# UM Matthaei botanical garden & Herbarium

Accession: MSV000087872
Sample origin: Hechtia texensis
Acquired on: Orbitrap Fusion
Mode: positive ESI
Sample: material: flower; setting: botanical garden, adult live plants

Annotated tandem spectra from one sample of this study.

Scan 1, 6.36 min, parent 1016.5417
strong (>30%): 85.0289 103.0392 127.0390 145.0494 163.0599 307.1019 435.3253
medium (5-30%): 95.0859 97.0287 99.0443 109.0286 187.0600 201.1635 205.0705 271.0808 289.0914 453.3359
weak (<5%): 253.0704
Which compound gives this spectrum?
Likely formula C50H78O20 ([M+NH4]+, ion C50H82NO20+). Confidence 0.94.
Annotated peaks: 453.3359 = C30H45O3+; 435.3253 = C30H43O2+; 307.1019 = C12H19O9+; 289.0914 = C12H17O8+; 271.0808 = C12H15O7+; 253.0704 = C12H13O6+; 205.0705 = C8H13O6+; 201.1635 = C15H21+; 187.0600 = C8H11O5+; 163.0599 = C6H11O5+; 145.0494 = C6H9O4+; 109.0286 = C6H5O2+; 103.0392 = C4H7O3+; 99.0443 = C5H7O2+; 97.0287 = C5H5O2+; 95.0859 = C7H11+; 85.0289 = C4H5O2+

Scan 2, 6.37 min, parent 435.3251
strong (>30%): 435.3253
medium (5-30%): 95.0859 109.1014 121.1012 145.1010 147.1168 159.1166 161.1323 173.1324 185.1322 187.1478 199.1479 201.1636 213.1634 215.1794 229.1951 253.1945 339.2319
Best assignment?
Composition C30H43O2+; not identified further. Confidence 1.00. Co-elutes with 1, which gives this ion as a fragment: possibly formed in the source.
Annotated peaks: 435.3253 = precursor; 339.2319 = C23H31O2+ loss of C7H12; 253.1945 = C19H25+; 229.1951 = C17H25+; 215.1794 = C16H23+; 213.1634 = C16H21+; 201.1636 = C15H21+; 199.1479 = C15H19+; 187.1478 = C14H19+; 185.1322 = C14H17+; 173.1324 = C13H17+; 161.1323 = C12H17+; 159.1166 = C12H15+; 147.1168 = C11H15+; 145.1010 = C11H13+; 121.1012 = C9H13+; 109.1014 = C8H13+; 95.0859 = C7H11+

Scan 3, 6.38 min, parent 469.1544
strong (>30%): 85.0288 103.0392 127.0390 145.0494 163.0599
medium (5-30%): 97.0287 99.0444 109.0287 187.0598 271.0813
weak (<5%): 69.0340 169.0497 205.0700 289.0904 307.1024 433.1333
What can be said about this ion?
Composition C18H29O14+; not identified further. Confidence 0.98.
Annotated peaks: 271.0813 = C12H15O7+; 187.0598 = C8H11O5+; 163.0599 = C6H11O5+; 145.0494 = C6H9O4+; 109.0287 = C6H5O2+; 103.0392 = C4H7O3+; 99.0444 = C5H7O2+; 97.0287 = C5H5O2+; 85.0288 = C4H5O2+

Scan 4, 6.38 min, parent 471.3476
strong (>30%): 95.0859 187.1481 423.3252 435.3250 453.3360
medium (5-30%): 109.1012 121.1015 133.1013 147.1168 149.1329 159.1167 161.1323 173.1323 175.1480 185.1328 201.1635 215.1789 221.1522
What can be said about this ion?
Likely formula C30H46O4 ([M+H]+, ion C30H47O4+). Likely class: Prenol lipids. Confidence 0.72.
Annotated peaks: 453.3360 = C30H45O3+ loss of H2O; 435.3250 = C30H43O2+ loss of 2 H2O; 423.3252 = C29H43O2+ loss of CH4O2; 215.1789 = C16H23+; 201.1635 = C15H21+; 187.1481 = C14H19+; 185.1328 = C14H17+; 175.1480 = C13H19+; 173.1323 = C13H17+; 161.1323 = C12H17+; 159.1167 = C12H15+; 149.1329 = C11H17+; 147.1168 = C11H15+; 133.1013 = C10H13+; 121.1015 = C9H13+; 109.1012 = C8H13+; 95.0859 = C7H11+

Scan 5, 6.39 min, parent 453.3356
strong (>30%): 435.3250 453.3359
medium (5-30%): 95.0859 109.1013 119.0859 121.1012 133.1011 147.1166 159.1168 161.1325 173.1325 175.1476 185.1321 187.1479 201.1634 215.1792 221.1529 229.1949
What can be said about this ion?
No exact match. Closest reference: Maslinic acid, CC1(C)CCC2(C(=O)O)CCC3(C)C(=CCC4C5(C)CC(O)C(O)C(C)(C)C5CCC43C)C2C1 ([M+H-H2O]+ 455.3520), shifted by -2.0157 (-H2). Ion formula C30H45O3+. The scaffold is a hypothesis. Possibly an in-source product of 1.
Annotated peaks: 453.3359 = precursor; 435.3250 = C30H43O2+ loss of H2O; 229.1949 = C17H25+; 215.1792 = C16H23+; 201.1634 = C15H21+; 187.1479 = C14H19+; 185.1321 = C14H17+; 175.1476 = C13H19+; 173.1325 = C13H17+; 161.1325 = C12H17+; 159.1168 = C12H15+; 147.1166 = C11H15+; 133.1011 = C10H13+; 121.1012 = C9H13+; 119.0859 = C9H11+; 109.1013 = C8H13+; 95.0859 = C7H11+

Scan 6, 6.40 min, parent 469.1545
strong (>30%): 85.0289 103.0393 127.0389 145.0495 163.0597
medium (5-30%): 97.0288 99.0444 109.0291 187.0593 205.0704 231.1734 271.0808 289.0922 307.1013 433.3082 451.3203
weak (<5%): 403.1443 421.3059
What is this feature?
Composition C18H29O14+; not identified further. Confidence 0.98.
Annotated peaks: 403.1443 = C14H27O13+ loss of C4H2O; 307.1013 = C12H19O9+; 289.0922 = C12H17O8+; 271.0808 = C12H15O7+; 205.0704 = C8H13O6+; 187.0593 = C8H11O5+; 163.0597 = C6H11O5+; 145.0495 = C6H9O4+; 109.0291 = C6H5O2+; 103.0393 = C4H7O3+; 99.0444 = C5H7O2+; 97.0288 = C5H5O2+; 85.0289 = C4H5O2+

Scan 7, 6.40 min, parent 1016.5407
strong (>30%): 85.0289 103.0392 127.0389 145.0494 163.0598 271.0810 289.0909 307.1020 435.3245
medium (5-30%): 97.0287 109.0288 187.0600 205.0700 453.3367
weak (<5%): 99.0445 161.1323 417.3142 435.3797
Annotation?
Likely formula C50H78O20 ([M+NH4]+, ion C50H82NO20+). Confidence 0.94.
Annotated peaks: 453.3367 = C30H45O3+; 435.3245 = C30H43O2+; 417.3142 = C30H41O+; 307.1020 = C12H19O9+; 289.0909 = C12H17O8+; 271.0810 = C12H15O7+; 205.0700 = C8H13O6+; 187.0600 = C8H11O5+; 163.0598 = C6H11O5+; 161.1323 = C12H17+; 145.0494 = C6H9O4+; 109.0288 = C6H5O2+; 103.0392 = C4H7O3+; 99.0445 = C5H7O2+; 97.0287 = C5H5O2+; 85.0289 = C4H5O2+

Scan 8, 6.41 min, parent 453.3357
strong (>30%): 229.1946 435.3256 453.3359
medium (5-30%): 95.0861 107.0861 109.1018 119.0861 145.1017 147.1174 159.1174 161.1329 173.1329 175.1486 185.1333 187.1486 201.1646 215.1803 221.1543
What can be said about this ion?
Composition C30H45O3+; not identified further. Confidence 1.00.
Annotated peaks: 453.3359 = precursor; 435.3256 = C30H43O2+ loss of H2O; 229.1946 = C17H25+; 221.1543 = C14H21O2+; 215.1803 = C16H23+; 201.1646 = C15H21+; 187.1486 = C14H19+; 185.1333 = C14H17+; 175.1486 = C13H19+; 173.1329 = C13H17+; 161.1329 = C12H17+; 159.1174 = C12H15+; 147.1174 = C11H15+; 145.1017 = C11H13+; 119.0861 = C9H11+; 109.1018 = C8H13+; 107.0861 = C8H11+; 95.0861 = C7H11+

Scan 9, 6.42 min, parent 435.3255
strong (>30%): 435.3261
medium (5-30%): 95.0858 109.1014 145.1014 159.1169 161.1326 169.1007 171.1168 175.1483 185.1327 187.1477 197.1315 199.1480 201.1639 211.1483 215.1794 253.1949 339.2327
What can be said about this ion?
Composition C30H43O2+; not identified further. Confidence 1.00.
Annotated peaks: 435.3261 = precursor; 339.2327 = C23H31O2+ loss of C7H12; 253.1949 = C19H25+; 215.1794 = C16H23+; 211.1483 = C16H19+; 201.1639 = C15H21+; 199.1480 = C15H19+; 187.1477 = C14H19+; 185.1327 = C14H17+; 175.1483 = C13H19+; 171.1168 = C13H15+; 169.1007 = C13H13+; 161.1326 = C12H17+; 159.1169 = C12H15+; 145.1014 = C11H13+; 109.1014 = C8H13+; 95.0858 = C7H11+

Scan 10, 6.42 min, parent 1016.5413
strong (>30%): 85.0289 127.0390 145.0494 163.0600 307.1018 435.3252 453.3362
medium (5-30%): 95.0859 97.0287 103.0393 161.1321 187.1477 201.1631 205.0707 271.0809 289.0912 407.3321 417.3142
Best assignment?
Likely formula C50H78O20 ([M+NH4]+, ion C50H82NO20+). Confidence 0.93.
Annotated peaks: 453.3362 = C30H45O3+; 435.3252 = C30H43O2+; 417.3142 = C30H41O+; 407.3321 = C29H43O+; 307.1018 = C12H19O9+; 289.0912 = C12H17O8+; 271.0809 = C12H15O7+; 205.0707 = C8H13O6+; 201.1631 = C15H21+; 187.1477 = C14H19+; 163.0600 = C6H11O5+; 161.1321 = C12H17+; 145.0494 = C6H9O4+; 103.0393 = C4H7O3+; 97.0287 = C5H5O2+; 95.0859 = C7H11+; 85.0289 = C4H5O2+

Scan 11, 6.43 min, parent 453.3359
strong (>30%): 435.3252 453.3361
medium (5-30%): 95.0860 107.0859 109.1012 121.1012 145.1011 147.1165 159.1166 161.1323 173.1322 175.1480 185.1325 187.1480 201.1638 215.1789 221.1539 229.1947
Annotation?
Level 3: related to the [M+H-H2O]+ ion of Maslinic acid, CC1(C)CCC2(C(=O)O)CCC3(C)C(=CCC4C5(C)CC(O)C(O)C(C)(C)C5CCC43C)C2C1, with -H2 (-2.0157 Da). That gives C30H45O3+. The link is tentative. Possibly an in-source product of 7.
Annotated peaks: 453.3361 = precursor; 435.3252 = C30H43O2+ loss of H2O; 229.1947 = C17H25+; 215.1789 = C16H23+; 201.1638 = C15H21+; 187.1480 = C14H19+; 185.1325 = C14H17+; 175.1480 = C13H19+; 173.1322 = C13H17+; 161.1323 = C12H17+; 159.1166 = C12H15+; 147.1165 = C11H15+; 145.1011 = C11H13+; 121.1012 = C9H13+; 109.1012 = C8H13+; 107.0859 = C8H11+; 95.0860 = C7H11+

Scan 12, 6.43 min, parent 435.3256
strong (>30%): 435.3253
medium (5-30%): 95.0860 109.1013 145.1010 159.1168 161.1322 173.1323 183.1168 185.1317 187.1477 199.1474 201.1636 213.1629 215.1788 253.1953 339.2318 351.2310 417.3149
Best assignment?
Composition C30H43O2+; not identified further. Confidence 1.00.
Annotated peaks: 435.3253 = precursor; 417.3149 = C30H41O+ loss of H2O; 351.2310 = C24H31O2+ loss of C6H12; 339.2318 = C23H31O2+ loss of C7H12; 253.1953 = C19H25+; 215.1788 = C16H23+; 213.1629 = C16H21+; 201.1636 = C15H21+; 199.1474 = C15H19+; 187.1477 = C14H19+; 185.1317 = C14H17+; 183.1168 = C14H15+; 173.1323 = C13H17+; 161.1322 = C12H17+; 159.1168 = C12H15+; 145.1010 = C11H13+; 109.1013 = C8H13+; 95.0860 = C7H11+

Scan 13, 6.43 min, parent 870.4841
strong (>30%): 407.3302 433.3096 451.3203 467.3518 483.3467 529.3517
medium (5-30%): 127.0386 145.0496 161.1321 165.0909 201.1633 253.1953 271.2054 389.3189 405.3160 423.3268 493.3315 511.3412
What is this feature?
Likely formula C44H68O16 ([M+NH4]+, ion C44H72NO16+). Confidence 0.94.
Annotated peaks: 529.3517 = C32H49O6+; 511.3412 = C32H47O5+; 493.3315 = C32H45O4+; 483.3467 = C31H47O4+; 467.3518 = C31H47O3+; 451.3203 = C30H43O3+; 433.3096 = C30H41O2+; 423.3268 = C29H43O2+; 407.3302 = C29H43O+; 405.3160 = C29H41O+; 389.3189 = C29H41+; 271.2054 = C19H27O+; 253.1953 = C19H25+; 201.1633 = C15H21+; 165.0909 = C10H13O2+; 161.1321 = C12H17+; 145.0496 = C6H9O4+

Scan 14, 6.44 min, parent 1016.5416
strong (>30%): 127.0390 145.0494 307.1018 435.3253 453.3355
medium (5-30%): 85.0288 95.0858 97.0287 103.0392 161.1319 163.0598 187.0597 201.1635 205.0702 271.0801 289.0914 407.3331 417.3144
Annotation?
Likely formula C50H78O20 ([M+NH4]+, ion C50H82NO20+). Confidence 0.93.
Annotated peaks: 453.3355 = C30H45O3+; 435.3253 = C30H43O2+; 417.3144 = C30H41O+; 407.3331 = C29H43O+; 307.1018 = C12H19O9+; 289.0914 = C12H17O8+; 271.0801 = C12H15O7+; 205.0702 = C8H13O6+; 201.1635 = C15H21+; 187.0597 = C8H11O5+; 163.0598 = C6H11O5+; 161.1319 = C12H17+; 145.0494 = C6H9O4+; 103.0392 = C4H7O3+; 97.0287 = C5H5O2+; 95.0858 = C7H11+; 85.0288 = C4H5O2+

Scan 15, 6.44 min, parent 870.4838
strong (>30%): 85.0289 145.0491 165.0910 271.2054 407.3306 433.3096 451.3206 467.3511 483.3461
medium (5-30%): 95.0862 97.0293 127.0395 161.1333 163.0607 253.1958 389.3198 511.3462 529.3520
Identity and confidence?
Likely formula C44H68O16 ([M+NH4]+, ion C44H72NO16+). Confidence 0.93.
Annotated peaks: 529.3520 = C32H49O6+; 511.3462 = C25H51O10+; 483.3461 = C31H47O4+; 467.3511 = C31H47O3+; 451.3206 = C30H43O3+; 433.3096 = C30H41O2+; 407.3306 = C29H43O+; 389.3198 = C29H41+; 271.2054 = C19H27O+; 253.1958 = C19H25+; 165.0910 = C10H13O2+; 163.0607 = C6H11O5+; 161.1333 = C12H17+; 145.0491 = C6H9O4+; 97.0293 = C5H5O2+; 95.0862 = C7H11+; 85.0289 = C4H5O2+

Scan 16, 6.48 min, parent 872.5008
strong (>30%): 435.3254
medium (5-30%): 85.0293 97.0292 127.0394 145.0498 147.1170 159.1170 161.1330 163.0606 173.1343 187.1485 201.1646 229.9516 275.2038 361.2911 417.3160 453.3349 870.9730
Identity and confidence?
Likely formula C44H70O16 ([M+NH4]+, ion C44H74NO16+). Confidence 0.94.
Annotated peaks: 453.3349 = C30H45O3+; 435.3254 = C30H43O2+; 417.3160 = C30H41O+; 361.2911 = C27H37+; 201.1646 = C15H21+; 187.1485 = C14H19+; 163.0606 = C6H11O5+; 161.1330 = C12H17+; 159.1170 = C12H15+; 147.1170 = C11H15+; 145.0498 = C6H9O4+; 97.0292 = C5H5O2+; 85.0293 = C4H5O2+

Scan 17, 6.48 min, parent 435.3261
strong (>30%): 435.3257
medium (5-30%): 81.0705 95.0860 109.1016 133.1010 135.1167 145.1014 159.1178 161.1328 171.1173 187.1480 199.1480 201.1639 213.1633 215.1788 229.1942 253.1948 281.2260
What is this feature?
Composition C30H43O2+; not identified further. May be an in-source fragment. Confidence 1.00.
Annotated peaks: 435.3257 = precursor; 281.2260 = C21H29+; 253.1948 = C19H25+; 229.1942 = C17H25+; 215.1788 = C16H23+; 213.1633 = C16H21+; 201.1639 = C15H21+; 199.1480 = C15H19+; 187.1480 = C14H19+; 171.1173 = C13H15+; 161.1328 = C12H17+; 159.1178 = C12H15+; 145.1014 = C11H13+; 135.1167 = C10H15+; 133.1010 = C10H13+; 109.1016 = C8H13+; 95.0860 = C7H11+; 81.0705 = C6H9+

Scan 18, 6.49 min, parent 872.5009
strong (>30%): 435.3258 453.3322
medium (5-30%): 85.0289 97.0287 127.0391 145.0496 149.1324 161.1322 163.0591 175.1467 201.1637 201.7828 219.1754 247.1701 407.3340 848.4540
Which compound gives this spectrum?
Composition C44H74NO16+; not identified further. Confidence 0.99.
Annotated peaks: 435.3258 = C30H43O2+; 247.1701 = C16H23O2+; 219.1754 = C15H23O+; 201.1637 = C15H21+; 161.1322 = C12H17+; 149.1324 = C11H17+; 145.0496 = C6H9O4+; 97.0287 = C5H5O2+; 85.0289 = C4H5O2+

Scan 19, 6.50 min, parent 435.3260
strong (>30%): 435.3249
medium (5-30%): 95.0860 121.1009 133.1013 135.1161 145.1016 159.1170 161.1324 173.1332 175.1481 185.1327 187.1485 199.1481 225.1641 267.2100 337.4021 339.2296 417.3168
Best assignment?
Composition C30H43O2+; not identified further. Confidence 0.96.
Annotated peaks: 435.3249 = precursor; 417.3168 = C30H41O+ loss of H2O; 267.2100 = C20H27+; 225.1641 = C17H21+; 199.1481 = C15H19+; 187.1485 = C14H19+; 185.1327 = C14H17+; 175.1481 = C13H19+; 173.1332 = C13H17+; 161.1324 = C12H17+; 159.1170 = C12H15+; 145.1016 = C11H13+; 135.1161 = C10H15+; 133.1013 = C10H13+; 121.1009 = C9H13+; 95.0860 = C7H11+

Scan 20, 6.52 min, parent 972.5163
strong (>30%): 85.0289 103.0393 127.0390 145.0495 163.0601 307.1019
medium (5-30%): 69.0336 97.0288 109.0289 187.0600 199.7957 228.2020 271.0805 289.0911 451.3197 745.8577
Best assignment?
Likely formula C48H74O19 ([M+NH4]+, ion C48H78NO19+). Confidence 0.96.
Annotated peaks: 451.3197 = C30H43O3+; 307.1019 = C12H19O9+; 289.0911 = C12H17O8+; 271.0805 = C12H15O7+; 187.0600 = C8H11O5+; 163.0601 = C6H11O5+; 145.0495 = C6H9O4+; 109.0289 = C6H5O2+; 103.0393 = C4H7O3+; 97.0288 = C5H5O2+; 85.0289 = C4H5O2+; 69.0336 = C4H5O+
